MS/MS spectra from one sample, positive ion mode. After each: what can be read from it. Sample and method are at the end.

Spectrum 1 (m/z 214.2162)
- 55.0552 <7> = C4H7+
- 57.0707 <7> = C4H9+
- 69.0705 <9> = C5H9+
- 70.0660 <7> = C4H8N+
- 73.9159 <7>
- 140.9995 <8>
- 170.2012 <9>
- 196.2067 <17> = C13H26N+ loss of H2O
- 214.2161 <100> = precursor
Call: Ion C13H28NO+, likely [M+H]+ of C13H27NO; structure open. Confidence 0.90. It comes off at 22.7 min.
Chance of each structure for C13H29NO2 [M+H-H2O]+: 3-aminotridecane-2,4-diol, CCCCCCCCCC(O)C(N)C(C)O, p=16%; not listed, p=84%

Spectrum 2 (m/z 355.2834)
- 57.0707 <100> = C4H9+
- 81.0705 <70> = C6H9+
- 93.0705 <46> = C7H9+
- 95.0861 <64> = C7H11+
- 107.0858 <68> = C8H11+
- 109.1015 <40> = C8H13+
- 119.0858 <65> = C9H11+
- 131.0855 <48> = C10H11+
- 133.1007 <55> = C10H13+
- 145.1008 <63> = C11H13+
- 147.1169 <77> = C11H15+
- 159.1165 <69> = C12H15+
- 185.1325 <54> = C14H17+
- 213.1638 <81>
Call: Ion formula C21H39O4+; adduct and structure open. Confidence 0.97. It comes off at 23.6 min.

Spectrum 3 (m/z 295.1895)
- 71.0863 <10> = C5H11+
- 79.0549 <18> = C6H7+
- 81.0704 <21> = C6H9+
- 93.0706 <10> = C7H9+
- 95.0860 <19> = C7H11+
- 121.1011 <17> = C9H13+
- 135.1165 <17> = C10H15+
- 137.0595 <100> = C8H9O2+
- 151.1119 <15> = C10H15O+
- 161.1317 <9>
- 163.1113 <11> = C11H15O+
- 277.1797 <29> = C17H25O3+ loss of H2O
- 277.2161 <32>
- 295.1913 <16> = precursor
Call: Ion formula C17H27O4+; adduct and structure open. Confidence 0.99. It comes off at 23.8 min.

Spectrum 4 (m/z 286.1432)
- 69.0705 <3>
- 84.0812 <4>
- 89.0316 <2>
- 93.9522 <3>
- 112.0756 <8> = C6H10NO+
- 115.0544 <7> = C9H7+
- 135.0439 <22> = C8H7O2+
- 143.0491 <11> = C10H7O+
- 156.8365 <3>
- 170.1348 <4>
- 171.0438 <9> = C11H7O2+
- 173.0593 <4>
- 201.0541 <100> = C12H9O3+ loss of C5H11N
- 286.1429 <90> = precursor
Call: Ion formula C17H20NO3+; adduct and structure open. Class: Benzodioxoles. Confidence 1.00. It comes off at 26.3 min.

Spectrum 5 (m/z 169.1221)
- 55.0551 <14> = C4H7+
- 67.0550 <41> = C5H7+
- 69.0706 <24> = C5H9+
- 71.0497 <8> = C4H7O+ loss of C6H10O
- 81.0341 <25> = C5H5O+ loss of C5H12O
- 81.0705 <100> = C6H9+ loss of C4H8O2
- 83.0863 <8> = C6H11+ loss of C4H6O2
- 95.0497 <24> = C6H7O+ loss of C4H10O
- 95.0862 <12> = C7H11+ loss of C3H6O2
- 99.0444 <9> = C5H7O2+ loss of C5H10
- 109.0654 <14> = C7H9O+ loss of C3H8O
- 109.1015 <9> = C8H13+ loss of C2H4O2
- 123.1168 <34> = C9H15+ loss of CH2O2
- 151.1118 <8> = C10H15O+ loss of H2O
Call: Ion formula C10H17O2+; adduct and structure open. Confidence 1.00. It comes off at 27.1 min.

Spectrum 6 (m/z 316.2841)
- 57.0707 <10> = C4H9+
- 60.8855 <4>
- 71.0865 <6> = C5H11+
- 81.0704 <8> = C6H9+
- 95.0863 <6> = C7H11+
- 98.0968 <88> = C6H12N+
- 109.1012 <5> = C8H13+
- 116.1071 <100> = C6H14NO+
- 134.1176 <8> = C6H16NO2+
- 165.9568 <6>
- 170.1526 <5>
- 183.1732 <5>
- 241.2160 <18> = C15H29O2+ loss of C3H9NO
- 316.2847 <49> = precursor
Call: Ion C18H38NO3+, likely [M+H]+ of C18H37NO3; structure open. Class: Fatty Acyls. Confidence 0.97. It comes off at 28.0 min.
Chance of each structure for C18H37NO3 [M+H]+: N,N-bis(2-hydroxypropyl)dodecanamide, CCCCCCCCCCCC(=O)N(CC(C)O)CC(C)O, p=24%; not listed, p=76%

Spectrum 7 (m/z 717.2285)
- 89.0602 <100> = C4H9O2+
- 92.0142 <5>
- 116.0430 <4>
- 133.0858 <60> = C6H13O3+
- 177.1122 <11> = C8H17O4+
- 197.8535 <4>
- 391.0355 <92>
- 409.0466 <13>
- 435.0621 <31>
- 479.0902 <23>
- 523.1104 <5>
- 680.8760 <5>
- 715.3973 <5>
- 717.2220 <11> = precursor
Call: Formula only (level 4): ion C23H40F3N4O18+; adduct uncertain. It comes off at 30.0 min.

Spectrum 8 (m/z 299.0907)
- 57.0708 <11>
- 69.0706 <7> = C5H9+
- 71.0862 <8>
- 81.0705 <8> = C6H9+
- 83.0860 <5>
- 95.0859 <8>
- 97.1015 <6>
- 109.1012 <5>
- 133.1013 <4>
- 151.0389 <4>
- 179.0336 <100> = C9H7O4+
- 197.0440 <61> = C9H9O5+
- 263.2357 <4>
- 299.0911 <8> = precursor
Call: Ion formula C17H15O5+; adduct and structure open. Confidence 0.94. It comes off at 30.0 min.
Chance of each structure for C17H14O5 [M+H]+: Isoneobavachalcone, COc1cc(O)c(C=O)cc1C(=O)C=Cc1ccc(O)cc1, p=7%; COc1cc(O)c(C(=O)C=Cc2ccc(O)cc2)cc1C=O, p=6%; not listed, p=87%

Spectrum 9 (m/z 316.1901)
- 69.0707 <10>
- 86.0971 <53> = C5H12N+
- 92.0127 <9>
- 112.0759 <22> = C6H10NO+
- 135.0439 <100> = C8H7O2+
- 168.1377 <7>
- 187.0738 <8>
- 194.1544 <9> = C12H20NO+
- 213.0903 <12>
- 316.1899 <53> = precursor
Call: Level 3: C19H25NO3 | [M+H]+ | piperettine or isomer | O=C(CCCCC=Cc1ccc2c(c1)OCO2)N1CCCCC1. It comes off at 30.3 min.

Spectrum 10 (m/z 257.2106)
- 55.0551 <8> = C4H7+
- 57.0344 <21> = C3H5O+
- 57.0708 <58> = C4H9+
- 67.0549 <10> = C5H7+
- 71.0863 <31> = C5H11+
- 81.0705 <15> = C6H9+
- 83.0861 <10> = C6H11+
- 85.1017 <15> = C6H13+
- 89.0603 <6>
- 95.0860 <31> = C7H11+
- 109.1013 <16> = C8H13+
- 183.1749 <12> = C12H23O+ loss of C3H6O2
- 201.1852 <12> = C12H25O2+ loss of C3H4O
- 257.2105 <100> = precursor
Call: Ion formula C15H29O3+; adduct and structure open. Class: Glycerolipids. Confidence 1.00. It comes off at 31.1 min.

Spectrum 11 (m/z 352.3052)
- 57.0707 <24> = C4H9+
- 71.0863 <22> = C5H11+
- 85.1018 <21> = C6H13+
- 89.0602 <100>
- 99.0443 <6> = C5H7O2+
- 107.0699 <6> = C4H11O3+
- 133.0859 <28>
- 151.0966 <8> = C6H15O4+
- 170.1445 <7>
- 170.2110 <9>
- 195.1227 <19> = C8H19O5+
- 310.0853 <6>
- 335.2790 <64> = C18H39O5+ loss of NH3
Call: Ion C18H42NO5+, likely [M+NH4]+ of C18H38O5; structure open. Confidence 0.95. It comes off at 33.0 min.
Chance of each structure for C18H38O5 [M+NH4]+: 2-[2-[2-(2-decoxyethoxy)ethoxy]ethoxy]ethanol, CCCCCCCCCCOCCOCCOCCOCCO, p=37%; 2-[2-[2-[2-(8-methylnonoxy)ethoxy]ethoxy]ethoxy]ethanol, CC(C)CCCCCCCOCCOCCOCCOCCO, p=5%; not listed, p=58%

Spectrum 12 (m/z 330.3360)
- 57.0707 <7> = C4H9+
- 70.0658 <6>
- 70.9299 <2>
- 71.0861 <4> = C5H11+
- 76.0399 <3>
- 88.0761 <13>
- 92.0135 <4>
- 102.0912 <3>
- 106.0865 <7>
- 117.0964 <2>
- 170.2048 <2>
- 312.3255 <10>
- 325.3943 <2>
- 330.3358 <100> = precursor
Call: Ion formula C20H44NO2+; adduct and structure open. Confidence 1.00. It comes off at 33.7 min.

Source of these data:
Mass spectrometer: Q Exactive
Study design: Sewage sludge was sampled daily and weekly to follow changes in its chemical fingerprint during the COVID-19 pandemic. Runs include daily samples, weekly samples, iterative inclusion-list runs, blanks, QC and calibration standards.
Method: iterative inclusion list acquisition
Material: sewage sludge
Dataset: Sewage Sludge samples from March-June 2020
